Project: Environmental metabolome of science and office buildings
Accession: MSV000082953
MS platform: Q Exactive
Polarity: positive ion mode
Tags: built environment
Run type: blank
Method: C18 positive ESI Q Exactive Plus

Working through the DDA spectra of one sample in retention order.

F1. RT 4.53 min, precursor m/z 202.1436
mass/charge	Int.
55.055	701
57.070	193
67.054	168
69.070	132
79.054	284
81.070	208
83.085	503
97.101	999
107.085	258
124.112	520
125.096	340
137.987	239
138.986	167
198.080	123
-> C10H20NO3+; most likely C10H19NO3 as [M+H]+. No structure assigned.
Peak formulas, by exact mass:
  55.055: C4H7+
  57.070: C4H9+
  67.054: C5H7+
  69.070: C5H9+
  79.054: C6H7+
  81.070: C6H9+
  83.085: C6H11+
  97.101: C7H13+
  107.085: C8H11+ (loss of C2H9NO3)
  124.112: C8H14N+ (loss of C2H6O3)
  125.096: C8H13O+ (loss of C2H7NO2)
Chance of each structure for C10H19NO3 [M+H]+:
  methyl 9-amino-9-oxononanoate, COC(=O)CCCCCCCC(N)=O 0.18
  not listed 0.82

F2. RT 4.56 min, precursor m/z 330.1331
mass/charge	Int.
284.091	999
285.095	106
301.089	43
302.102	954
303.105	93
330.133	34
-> C18H20NO5+; most likely C18H19NO5 as [M+H]+. No structure assigned.
Peak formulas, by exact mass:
  284.091: C16H14NO4+ (loss of C2H6O)
  302.102: C16H16NO5+ (loss of C2H4)
  330.133: C18H20NO5+ (precursor)

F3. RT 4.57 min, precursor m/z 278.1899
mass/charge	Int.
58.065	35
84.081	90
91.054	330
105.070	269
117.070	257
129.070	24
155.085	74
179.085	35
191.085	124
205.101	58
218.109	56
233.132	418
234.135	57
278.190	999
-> Neutral formula C20H23N ([M+H]+); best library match Amitriptyline, SMILES CN(C)CCC=C1c2ccccc2CCc2ccccc21. (Benzenoids > Dibenzocycloheptenes).
Peak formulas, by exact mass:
  58.065: C3H8N+ dimethyliminium
  84.081: C5H10N+
  91.054: C7H7+ benzyl/tropylium
  105.070: C8H9+
  117.070: C9H9+
  129.070: C10H9+
  155.085: C12H11+
  179.085: C14H11+ (loss of C6H13N)
  191.085: C15H11+ (loss of C5H13N)
  205.101: C16H13+ (*C=C1c2ccccc2CCc2ccccc21)
  218.109: C17H14+•
  233.132: C18H17+ (loss of C2H7N)
  278.190: C20H24N+ (precursor)

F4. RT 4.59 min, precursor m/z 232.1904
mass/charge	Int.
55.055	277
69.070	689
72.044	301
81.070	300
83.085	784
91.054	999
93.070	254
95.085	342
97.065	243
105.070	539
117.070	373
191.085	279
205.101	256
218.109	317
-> Composition C12H26NO3+; not identified further.
Peak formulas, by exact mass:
  55.055: C4H7+
  69.070: C5H9+
  72.044: C3H6NO+
  81.070: C6H9+
  83.085: C6H11+
  91.054: C7H7+
  93.070: C7H9+
  95.085: C7H11+
  97.065: C6H9O+
  105.070: C8H9+
  117.070: C9H9+

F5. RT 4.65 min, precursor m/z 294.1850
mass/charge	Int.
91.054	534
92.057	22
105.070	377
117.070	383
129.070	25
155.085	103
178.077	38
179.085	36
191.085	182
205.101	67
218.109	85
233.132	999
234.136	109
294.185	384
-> Composition C20H24NO+; not identified further. Likely class: Dibenzocycloheptenes.
Peak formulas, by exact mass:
  91.054: C7H7+
  105.070: C8H9+
  117.070: C9H9+
  155.085: C12H11+
  191.085: C15H11+
  205.101: C16H13+ (loss of C4H11NO)
  233.132: C18H17+ (loss of C2H7NO)
  294.185: C20H24NO+ (precursor)

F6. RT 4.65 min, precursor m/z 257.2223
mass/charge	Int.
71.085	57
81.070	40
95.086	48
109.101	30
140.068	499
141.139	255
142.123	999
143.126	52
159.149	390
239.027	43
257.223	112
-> C14H29N2O2+; most likely C14H28N2O2 as [M+H]+. No structure assigned.
Peak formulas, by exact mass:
  71.085: C5H11+
  95.086: C7H11+
  141.139: C8H17N2+
  142.123: C8H16NO+
  159.149: C8H19N2O+ (loss of C6H10O)
  257.223: C14H29N2O2+ (precursor)
Chance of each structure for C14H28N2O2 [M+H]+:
  N-[2-(hexanoylamino)ethyl]hexanamide, CCCCCC(=O)NCCNC(=O)CCCCC 0.48
  not listed 0.52

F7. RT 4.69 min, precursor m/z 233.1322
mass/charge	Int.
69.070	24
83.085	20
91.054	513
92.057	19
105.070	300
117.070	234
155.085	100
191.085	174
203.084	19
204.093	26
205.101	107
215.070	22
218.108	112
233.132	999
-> Composition C18H17+; not identified further. Possibly formed in the source. Co-elutes with F5, which gives this ion as a fragment: possibly formed in the source.
Peak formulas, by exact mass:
  69.070: C5H9+
  91.054: C7H7+
  105.070: C8H9+
  117.070: C9H9+
  155.085: C12H11+ (loss of C6H6)
  191.085: C15H11+ (loss of C3H6)
  205.101: C16H13+ (loss of C2H4)
  218.108: C17H14+•
  233.132: C18H17+ (precursor)

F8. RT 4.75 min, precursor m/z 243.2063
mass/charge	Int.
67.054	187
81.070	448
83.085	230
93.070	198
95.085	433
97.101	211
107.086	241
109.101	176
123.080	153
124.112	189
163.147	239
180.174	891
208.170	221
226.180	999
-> C13H27N2O2+; most likely C13H26N2O2 as [M+H]+. No structure assigned. Likely class: Fatty Acyls.
Peak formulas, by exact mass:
  67.054: C5H7+
  81.070: C6H9+
  83.085: C6H11+
  93.070: C7H9+
  95.085: C7H11+
  97.101: C7H13+
  107.086: C8H11+
  109.101: C8H13+
  123.080: C8H11O+
  124.112: C8H14N+
  163.147: C12H19+ (loss of CH8N2O2)
  180.174: C12H22N+ (loss of CH5NO2)
  208.170: C13H22NO+ (loss of H2O + NH3)
  226.180: C13H24NO2+ (loss of NH3)
Chance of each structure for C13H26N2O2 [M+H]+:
  tridecanediamide, NC(=O)CCCCCCCCCCCC(N)=O 0.36
  not listed 0.64

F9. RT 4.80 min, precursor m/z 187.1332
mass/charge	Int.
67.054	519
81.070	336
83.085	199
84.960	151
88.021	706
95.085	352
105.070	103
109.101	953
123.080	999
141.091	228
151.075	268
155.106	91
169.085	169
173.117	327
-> C10H19O3+; most likely C10H18O3 as [M+H]+. No structure assigned.
Peak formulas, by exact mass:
  67.054: C5H7+
  81.070: C6H9+
  83.085: C6H11+
  95.085: C7H11+ (loss of C3H8O3)
  105.070: C8H9+ (loss of C2H10O3)
  109.101: C8H13+ (loss of C2H6O3)
  123.080: C8H11O+ (loss of C2H8O2)
  141.091: C8H13O2+ (loss of C2H6O)
  155.106: C9H15O2+ (loss of CH4O)
  173.117: C9H17O3+ (loss of CH2)

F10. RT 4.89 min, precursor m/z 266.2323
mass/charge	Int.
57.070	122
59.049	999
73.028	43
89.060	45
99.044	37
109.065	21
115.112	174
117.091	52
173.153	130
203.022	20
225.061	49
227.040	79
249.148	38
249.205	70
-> C13H32NO4+; most likely C13H28O4 as [M+NH4]+. No structure assigned. Likely class: Organooxygen compounds.
Peak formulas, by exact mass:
  57.070: C4H9+
  59.049: C3H7O+
  73.028: C3H5O2+
  89.060: C4H9O2+
  115.112: C7H15O+
  117.091: C6H13O2+
  173.153: C10H21O2+ (loss of C3H11NO2)
  249.205: C13H29O4+ (loss of NH3)
Chance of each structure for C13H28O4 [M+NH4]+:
  3-[3-(3-butoxypropoxy)propoxy]propan-1-ol, CCCCOCCCOCCCOCCCO 0.22
  Tri(propylene glycol) butyl ether, CCCCOCC(C)OCC(C)OCC(C)O 0.03
  CCCCOCCCOCCCOCCOC (in silico) 0.03
  not listed 0.72

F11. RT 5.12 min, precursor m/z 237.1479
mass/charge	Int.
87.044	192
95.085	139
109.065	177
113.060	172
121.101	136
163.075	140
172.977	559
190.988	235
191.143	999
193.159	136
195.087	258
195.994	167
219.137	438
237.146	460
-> C14H21O3+; most likely C14H20O3 as [M+H]+. No structure assigned.
Peak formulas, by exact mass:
  87.044: C4H7O2+
  95.085: C7H11+
  109.065: C7H9O+
  113.060: C6H9O2+
  121.101: C9H13+
  163.075: C10H11O2+ (loss of C4H10O)
  191.143: C13H19O+ (loss of CH2O2)
  193.159: C13H21O+ (loss of CO2)
  219.137: C14H19O2+ (loss of H2O)
  237.146: C14H21O3+ (precursor)

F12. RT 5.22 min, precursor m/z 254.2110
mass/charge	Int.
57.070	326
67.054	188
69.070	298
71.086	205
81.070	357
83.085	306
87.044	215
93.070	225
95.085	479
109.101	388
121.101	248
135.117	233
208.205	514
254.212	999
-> Composition C15H28NO2+; not identified further.
Peak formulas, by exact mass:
  57.070: C4H9+
  67.054: C5H7+
  69.070: C5H9+
  71.086: C5H11+
  81.070: C6H9+
  83.085: C6H11+
  87.044: C4H7O2+
  93.070: C7H9+
  95.085: C7H11+
  109.101: C8H13+
  121.101: C9H13+
  135.117: C10H15+
  208.205: C14H26N+ (loss of CH2O2)
  254.212: C15H28NO2+ (precursor)

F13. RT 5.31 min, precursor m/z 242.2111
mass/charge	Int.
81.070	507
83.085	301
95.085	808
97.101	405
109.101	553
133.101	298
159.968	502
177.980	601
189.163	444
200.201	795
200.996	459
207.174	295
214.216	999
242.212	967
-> Composition C14H28NO2+; not identified further.
Peak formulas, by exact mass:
  81.070: C6H9+
  83.085: C6H11+
  95.085: C7H11+
  97.101: C7H13+
  109.101: C8H13+
  133.101: C10H13+
  189.163: C14H21+ (loss of 2 H2O + NH3)
  200.201: C12H26NO+ (loss of C2H2O)
  207.174: C14H23O+ (loss of H2O + NH3)
  214.216: C13H28NO+ (loss of CO)
  242.212: C14H28NO2+ (precursor)

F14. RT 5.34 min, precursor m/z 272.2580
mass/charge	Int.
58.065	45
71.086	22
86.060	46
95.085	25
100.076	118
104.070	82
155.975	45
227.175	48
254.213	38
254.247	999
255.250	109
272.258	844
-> C16H34NO2+; most likely C16H33NO2 as [M+H]+. No structure assigned.
Peak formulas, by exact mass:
  58.065: C3H8N+
  86.060: C4H8NO+
  100.076: C5H10NO+
  104.070: C4H10NO2+
  254.247: C16H32NO+ (loss of H2O)
  272.258: C16H34NO2+ (precursor)
Chance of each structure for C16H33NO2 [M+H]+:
  CCCCCCCCCCCCN1CCOC(O)C1 (in silico) 0.11
  not listed 0.89

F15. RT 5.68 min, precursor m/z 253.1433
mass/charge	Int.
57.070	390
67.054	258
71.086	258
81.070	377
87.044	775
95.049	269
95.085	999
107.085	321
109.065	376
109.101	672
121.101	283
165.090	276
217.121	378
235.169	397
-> Composition C14H21O4+; not identified further.
Peak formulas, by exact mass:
  57.070: C4H9+
  67.054: C5H7+
  71.086: C5H11+
  81.070: C6H9+
  87.044: C4H7O2+
  95.049: C6H7O+
  95.085: C7H11+
  107.085: C8H11+
  109.065: C7H9O+
  109.101: C8H13+
  121.101: C9H13+
  217.121: C14H17O2+ (loss of 2 H2O)

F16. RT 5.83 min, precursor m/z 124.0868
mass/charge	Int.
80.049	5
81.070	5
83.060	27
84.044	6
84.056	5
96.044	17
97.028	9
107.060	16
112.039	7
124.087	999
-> Composition C6H10N3+; not identified further. Likely class: Diazines.
Peak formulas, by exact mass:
  80.049: C5H6N+ (loss of CH4N2)
  83.060: C4H7N2+ (loss of C2H3N)
  84.056: C3H6N3+ (loss of C3H4)
  107.060: C6H7N2+ (loss of NH3)
  124.087: C6H10N3+ (precursor)

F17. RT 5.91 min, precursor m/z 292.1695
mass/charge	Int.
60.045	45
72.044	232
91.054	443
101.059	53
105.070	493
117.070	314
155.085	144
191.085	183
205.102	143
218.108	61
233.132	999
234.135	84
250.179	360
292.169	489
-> C20H22NO+; most likely C20H21NO as [M+H]+. No structure assigned. Likely class: Dibenzocycloheptenes.
Peak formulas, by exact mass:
  60.045: C2H6NO+
  72.044: C3H6NO+
  91.054: C7H7+
  105.070: C8H9+
  117.070: C9H9+
  155.085: C12H11+
  191.085: C15H11+
  205.102: C16H13+ (loss of C4H9NO)
  233.132: C18H17+ (loss of C2H5NO)
  292.169: C20H22NO+ (precursor)
Chance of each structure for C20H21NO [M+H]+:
  CN(C=O)CCC=C1c2ccccc2CCc2ccccc21 0.30
  CC(=O)NCCC=C1c2ccccc2CCc2ccccc21 (in silico) 0.07
  not listed 0.63

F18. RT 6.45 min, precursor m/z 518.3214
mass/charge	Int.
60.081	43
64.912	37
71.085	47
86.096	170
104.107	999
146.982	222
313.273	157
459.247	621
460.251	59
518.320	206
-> [M+Na]+ of LPC 16:0, C24H50NO7P; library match, given at the level the spectrum supports. Branching and the place of the chain on the backbone are not determined. Compound class: lysophosphatidylcholine.
Peak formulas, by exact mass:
  60.081: C3H10N+
  71.085: C5H11+
  86.096: C5H12N+
  104.107: C5H14NO+
  146.982: C2H5NaO4P+
  313.273: C19H37O3+
  459.247: C21H41NaO7P+ (loss of C3H9N)
  518.320: C24H50NNaO7P+ (precursor)

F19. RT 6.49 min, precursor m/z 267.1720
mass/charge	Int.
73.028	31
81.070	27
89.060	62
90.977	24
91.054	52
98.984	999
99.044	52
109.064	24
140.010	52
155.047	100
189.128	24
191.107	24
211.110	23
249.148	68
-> C12H28O4P+; most likely C12H27O4P as [M+H]+. No structure assigned.
Peak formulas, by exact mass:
  91.054: C7H7+
  98.984: H4O4P+
  155.047: C4H12O4P+
Chance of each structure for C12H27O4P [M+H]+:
  Tributyl phosphate, CCCCOP(=O)(OCCCC)OCCCC 0.13
  not listed 0.87

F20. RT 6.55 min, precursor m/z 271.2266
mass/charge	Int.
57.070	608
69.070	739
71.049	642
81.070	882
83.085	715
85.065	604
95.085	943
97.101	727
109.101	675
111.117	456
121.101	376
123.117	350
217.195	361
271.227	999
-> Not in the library, but it fragments like 12-Hydroxy lauric acid (O=C(O)CCCCCCCCCCCO) offset by +54.0470 = +C4H6. Ion C16H31O3+, neutral C16H30O3. The formula is firmer than the structure.
Peak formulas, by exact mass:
  57.070: C4H9+
  69.070: C5H9+
  71.049: C4H7O+
  81.070: C6H9+
  83.085: C6H11+
  85.065: C5H9O+
  95.085: C7H11+
  97.101: C7H13+
  109.101: C8H13+
  111.117: C8H15+
  121.101: C9H13+
  123.117: C9H15+
  217.195: C16H25+ (loss of 3 H2O)
  271.227: C16H31O3+ (precursor)

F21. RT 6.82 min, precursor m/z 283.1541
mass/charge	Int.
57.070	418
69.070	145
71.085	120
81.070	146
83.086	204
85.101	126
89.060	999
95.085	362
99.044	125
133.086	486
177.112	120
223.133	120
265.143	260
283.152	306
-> C15H23O5+; most likely C15H22O5 as [M+H]+. No structure assigned.
Peak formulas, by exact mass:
  57.070: C4H9+
  69.070: C5H9+
  71.085: C5H11+
  81.070: C6H9+
  83.086: C6H11+
  85.101: C6H13+
  89.060: C4H9O2+
  95.085: C7H11+
  99.044: C5H7O2+
  133.086: C6H13O3+
  177.112: C8H17O4+
  223.133: C13H19O3+ (loss of C2H4O2)
  265.143: C15H21O4+ (loss of H2O)
  283.152: C15H23O5+ (precursor)

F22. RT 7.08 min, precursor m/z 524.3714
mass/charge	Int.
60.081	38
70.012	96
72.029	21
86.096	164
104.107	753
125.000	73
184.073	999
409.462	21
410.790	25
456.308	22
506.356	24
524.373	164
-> LPC 18:0, C26H54NO7P, [M+H]+; lysophosphatidylcholine by its class-specific fragments.
Peak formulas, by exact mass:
  86.096: C5H12N+
  104.107: C5H14NO+
  125.000: C2H6O4P+
  184.073: C5H15NO4P+
  524.373: C26H55NO7P+ (precursor)

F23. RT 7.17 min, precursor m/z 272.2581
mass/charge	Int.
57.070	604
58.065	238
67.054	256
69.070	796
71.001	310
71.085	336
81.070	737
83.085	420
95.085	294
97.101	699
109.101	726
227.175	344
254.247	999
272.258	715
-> Composition C16H34NO2+; not identified further. Likely class: Fatty Acyls.
Peak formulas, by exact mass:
  57.070: C4H9+
  67.054: C5H7+
  69.070: C5H9+
  71.085: C5H11+
  81.070: C6H9+
  83.085: C6H11+
  95.085: C7H11+
  97.101: C7H13+
  109.101: C8H13+
  254.247: C16H32NO+ (loss of H2O)
  272.258: C16H34NO2+ (precursor)

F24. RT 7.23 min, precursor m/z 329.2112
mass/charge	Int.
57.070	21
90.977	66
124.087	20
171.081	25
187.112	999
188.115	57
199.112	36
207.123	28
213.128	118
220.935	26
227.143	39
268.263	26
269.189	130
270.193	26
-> C21H29O3+; most likely C21H28O3 as [M+H]+. No structure assigned. Likely class: Prenol lipids.
Peak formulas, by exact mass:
  187.112: C13H15O+
  213.128: C15H17O+
  269.189: C19H25O+ (loss of C2H4O2)
Chance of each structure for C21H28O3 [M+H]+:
  methyl 7-oxodehydroabietate, COC(=O)C1(C)CCCC2(C)c3ccc(C(C)C)cc3C(=O)CC12 0.49
  COC(=O)C1(C)CCCC2(C)c3cc(O)c(C(C)C)cc3C=CC12 0.14
  C=C(C)c1cc(O)cc2c1CCC1C(C)(C(=O)OC)CCCC21C 0.06
  not listed 0.31

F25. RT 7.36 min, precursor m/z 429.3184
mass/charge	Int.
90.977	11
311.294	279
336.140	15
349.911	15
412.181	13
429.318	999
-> C22H46NaO6+; most likely C22H46O6 as [M+Na]+. No structure assigned. Likely class: Organooxygen compounds. Another ion of the same compound would help confirm this.
Peak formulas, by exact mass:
  311.294: C20H39O2+
  429.318: C22H46NaO6+ (precursor)

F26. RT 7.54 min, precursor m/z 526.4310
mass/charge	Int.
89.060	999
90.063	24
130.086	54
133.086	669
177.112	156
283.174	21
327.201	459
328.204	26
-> C27H60NO8+; most likely C27H56O8 as [M+NH4]+. No structure assigned. Likely class: Organooxygen compounds.
Peak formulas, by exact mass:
  327.201: C14H31O8+
Chance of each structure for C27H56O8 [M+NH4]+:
  CCCCCCCCCCCCCOCCOCCOCCOCCOCCOCCOCCO 0.19
  CCCCCCCCCCCC(C)OCCOCCOCCOCCOCCOCCOCCO (in silico) 0.10
  not listed 0.71

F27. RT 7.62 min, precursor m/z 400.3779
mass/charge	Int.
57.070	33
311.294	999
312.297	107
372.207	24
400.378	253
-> Composition C24H50NO3+; not identified further.
Peak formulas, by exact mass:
  311.294: C20H39O2+ (loss of C4H11NO)
  400.378: C24H50NO3+ (precursor)
Chance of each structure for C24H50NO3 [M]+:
  2-hydroxyethyl-dimethyl-(2-octadecanoyloxyethyl)azanium, CCCCCCCCCCCCCCCCCC(=O)OCC[N+](C)(C)CCO 0.42
  not listed 0.58

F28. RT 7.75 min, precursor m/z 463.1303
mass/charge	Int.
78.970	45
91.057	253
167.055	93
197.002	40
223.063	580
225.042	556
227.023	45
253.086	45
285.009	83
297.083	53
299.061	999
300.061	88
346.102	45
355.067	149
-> Composition C23H22F3N2O3S+; not identified further.
Peak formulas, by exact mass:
  91.057: C4H11S+
  299.061: C16H13NO3S+•
  355.067: C19H14FNO3S+•

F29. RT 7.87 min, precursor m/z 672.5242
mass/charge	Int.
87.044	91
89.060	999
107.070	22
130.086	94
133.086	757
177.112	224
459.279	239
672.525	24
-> C34H74NO11+; most likely C34H70O11 as [M+NH4]+. No structure assigned. Likely class: Organooxygen compounds.
Peak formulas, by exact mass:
  87.044: C4H7O2+
  89.060: C4H9O2+
  133.086: C6H13O3+
  177.112: C8H17O4+
  459.279: C20H43O11+
  672.525: C34H74NO11+ (precursor)
Chance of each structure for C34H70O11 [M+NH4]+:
  CCCCCCCCCCCCCCOCCOCCOCCOCCOCCOCCOCCOCCOCCOCCO 0.28
  CCCCCCCCCCCCC(C)OCCOCCOCCOCCOCCOCCOCCOCCOCCOCCO (in silico) 0.05
  not listed 0.67

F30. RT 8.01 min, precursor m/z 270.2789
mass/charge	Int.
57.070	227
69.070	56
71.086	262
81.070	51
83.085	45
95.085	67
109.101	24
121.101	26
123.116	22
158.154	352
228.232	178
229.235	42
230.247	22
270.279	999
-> C17H36NO+; most likely C17H35NO as [M+H]+. No structure assigned.
Peak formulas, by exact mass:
  57.070: C4H9+
  69.070: C5H9+
  71.086: C5H11+
  81.070: C6H9+
  83.085: C6H11+
  95.085: C7H11+
  109.101: C8H13+
  121.101: C9H13+
  123.116: C9H15+
  158.154: C9H20NO+
  228.232: C14H30NO+ (loss of C3H6)
  230.247: C14H32NO+ (loss of C3H4)
  270.279: C17H36NO+ (precursor)

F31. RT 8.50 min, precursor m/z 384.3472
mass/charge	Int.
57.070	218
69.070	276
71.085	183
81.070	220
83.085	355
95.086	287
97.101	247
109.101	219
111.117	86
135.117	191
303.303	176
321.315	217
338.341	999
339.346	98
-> C23H46NO3+; most likely C23H45NO3 as [M+H]+. No structure assigned.
Peak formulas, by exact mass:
  57.070: C4H9+
  69.070: C5H9+
  71.085: C5H11+
  81.070: C6H9+
  83.085: C6H11+
  95.086: C7H11+
  97.101: C7H13+
  109.101: C8H13+
  111.117: C8H15+
  135.117: C10H15+
  303.303: C22H39+ (loss of CH7NO3)
  321.315: C22H41O+ (loss of CH5NO2)
  338.341: C22H44NO+ (loss of CH2O2)

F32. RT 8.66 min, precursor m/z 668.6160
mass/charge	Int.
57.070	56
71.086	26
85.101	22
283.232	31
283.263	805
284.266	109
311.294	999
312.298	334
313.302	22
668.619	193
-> Best ion formula, uncertain: C41H82NO5+.
Peak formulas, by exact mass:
  57.070: C4H9+
  283.263: C18H35O2+
  311.294: C20H39O2+
  668.619: C41H82NO5+ (precursor)

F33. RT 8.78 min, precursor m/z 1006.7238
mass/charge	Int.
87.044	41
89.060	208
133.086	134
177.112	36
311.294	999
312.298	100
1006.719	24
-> C50H104NO18+; most likely C50H100O18 as [M+NH4]+. No structure assigned.
Peak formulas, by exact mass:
  87.044: C4H7O2+
  89.060: C4H9O2+
  133.086: C6H13O3+
  311.294: C20H39O2+
  1006.719: C50H104NO18+ (precursor)
Chance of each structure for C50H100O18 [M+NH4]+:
  CCCCCCCCCCCCCCCCCC(=O)OCCOCCOCCOCCOCCOCCOCCOCCOCCOCCOCCOCCOCCOCCOCCOCCO (in silico) 0.21
  not listed 0.79

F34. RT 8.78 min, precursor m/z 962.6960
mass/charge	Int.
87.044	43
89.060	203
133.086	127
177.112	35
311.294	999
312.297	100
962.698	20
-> C48H100NO17+; most likely C48H96O17 as [M+NH4]+. No structure assigned.
Peak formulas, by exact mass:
  87.044: C4H7O2+
  89.060: C4H9O2+
  133.086: C6H13O3+
  311.294: C20H39O2+
  962.698: C48H100NO17+ (precursor)
Chance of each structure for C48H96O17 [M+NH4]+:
  CCCCCCCCCCCCCCCCCC(=O)OCCOCCOCCOCCOCCOCCOCCOCCOCCOCCOCCOCCOCCOCCOCCO (in silico) 0.20
  not listed 0.80

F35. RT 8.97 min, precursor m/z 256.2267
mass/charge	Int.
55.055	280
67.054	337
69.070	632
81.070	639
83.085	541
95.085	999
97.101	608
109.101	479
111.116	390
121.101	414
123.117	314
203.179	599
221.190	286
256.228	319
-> Composition C15H30NO2+; not identified further.
Peak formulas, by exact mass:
  55.055: C4H7+
  67.054: C5H7+
  69.070: C5H9+
  81.070: C6H9+
  83.085: C6H11+
  95.085: C7H11+
  97.101: C7H13+
  109.101: C8H13+
  111.116: C8H15+
  121.101: C9H13+
  123.117: C9H15+
  203.179: C15H23+ (loss of 2 H2O + NH3)
  221.190: C15H25O+ (loss of H2O + NH3)
  256.228: C15H30NO2+ (precursor)
